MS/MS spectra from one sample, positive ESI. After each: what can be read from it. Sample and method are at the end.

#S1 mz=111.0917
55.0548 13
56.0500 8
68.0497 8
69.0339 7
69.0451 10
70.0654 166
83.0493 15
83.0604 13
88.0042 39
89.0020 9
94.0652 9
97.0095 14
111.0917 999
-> Composition C6H11N2+; not identified further. Confidence 1.00. It comes off at 662 s.
Peak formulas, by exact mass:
- 111.0917 = precursor
- 94.0652 = C6H8N+ (loss of NH3)
- 83.0604 = C4H7N2+ (loss of C2H4)
- 70.0654 = C4H8N+ (loss of C2H3N)
- 69.0451 = C3H5N2+ (loss of C3H6)
- 68.0497 = C4H6N+ (loss of C2H5N)
- 56.0500 = C3H6N+ (loss of C3H5N)
- 55.0548 = C4H7+ (loss of C2H4N2)

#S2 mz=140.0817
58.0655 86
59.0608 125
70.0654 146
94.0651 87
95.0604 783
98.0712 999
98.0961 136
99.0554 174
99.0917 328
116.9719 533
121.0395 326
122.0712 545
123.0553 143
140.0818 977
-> C6H10N3O+; most likely C6H9N3O as [M+H]+. No structure assigned. Confidence 0.96. It comes off at 645 s.
Peak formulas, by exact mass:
- 140.0818 = precursor
- 123.0553 = C6H7N2O+ (loss of NH3)
- 122.0712 = C6H8N3+ (loss of H2O)
- 99.0554 = C4H7N2O+ (loss of C2H3N)
- 98.0712 = C4H8N3+ (loss of C2H2O)
- 95.0604 = C5H7N2+ (loss of CH3NO)
- 70.0654 = C4H8N+ (loss of C2H2N2O)
- 59.0608 = C2H7N2+ (loss of C4H3NO)
- 58.0655 = C3H8N+ (loss of C3H2N2O)

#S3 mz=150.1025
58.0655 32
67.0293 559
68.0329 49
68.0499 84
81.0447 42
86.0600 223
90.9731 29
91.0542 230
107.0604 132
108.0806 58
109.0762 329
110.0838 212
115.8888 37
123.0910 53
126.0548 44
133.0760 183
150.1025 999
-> Composition C8H12N3+; not identified further. Confidence 1.00. It comes off at 652 s.
Peak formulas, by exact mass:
- 150.1025 = precursor
- 133.0760 = C8H9N2+ (loss of NH3)
- 123.0910 = C7H11N2+ (loss of HCN)
- 109.0762 = C6H9N2+ (loss of C2H3N)
- 108.0806 = C7H10N+ (loss of CH2N2)
- 107.0604 = C6H7N2+ (loss of C2H5N)
- 91.0542 = C7H7+ (loss of CH5N3)
- 81.0447 = C4H5N2+ (loss of C4H7N)
- 68.0499 = C4H6N+ (loss of C4H6N2)
- 67.0293 = C3H3N2+ (loss of C5H9N)
- 58.0655 = C3H8N+ (loss of C5H4N2)

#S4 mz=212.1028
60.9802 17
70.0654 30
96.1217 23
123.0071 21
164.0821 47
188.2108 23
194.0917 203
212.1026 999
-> C9H14N3O3+; most likely C9H13N3O3 as [M+H]+. No structure assigned. Confidence 0.83. It comes off at 662 s.
Peak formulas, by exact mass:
- 212.1026 = precursor
- 194.0917 = C9H12N3O2+ (loss of H2O)
- 164.0821 = C8H10N3O+ (loss of CH4O2)
- 70.0654 = C4H8N+ (loss of C5H6N2O3)

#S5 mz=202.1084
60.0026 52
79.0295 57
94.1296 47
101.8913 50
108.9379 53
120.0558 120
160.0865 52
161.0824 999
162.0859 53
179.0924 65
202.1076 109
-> Composition C10H12N5+; not identified further. Confidence 0.99. It comes off at 645 s.
Peak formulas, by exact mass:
- 202.1076 = precursor
- 161.0824 = C8H9N4+ (loss of C2H3N)
- 160.0865 = C9H10N3+ (loss of CH2N2)
- 120.0558 = C6H6N3+ (loss of C4H6N2)
- 79.0295 = C4H3N2+ (loss of C6H9N3)

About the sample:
Organism or sample type: Homo sapiens
Mass spectrometer: Q Exactive
Method: C18 RP-UHPLC, positive mode, Q Exactive
Clinical group: type 1 diabetes, overweight
Material: urine
Dataset: IIN - Seed Urine Data
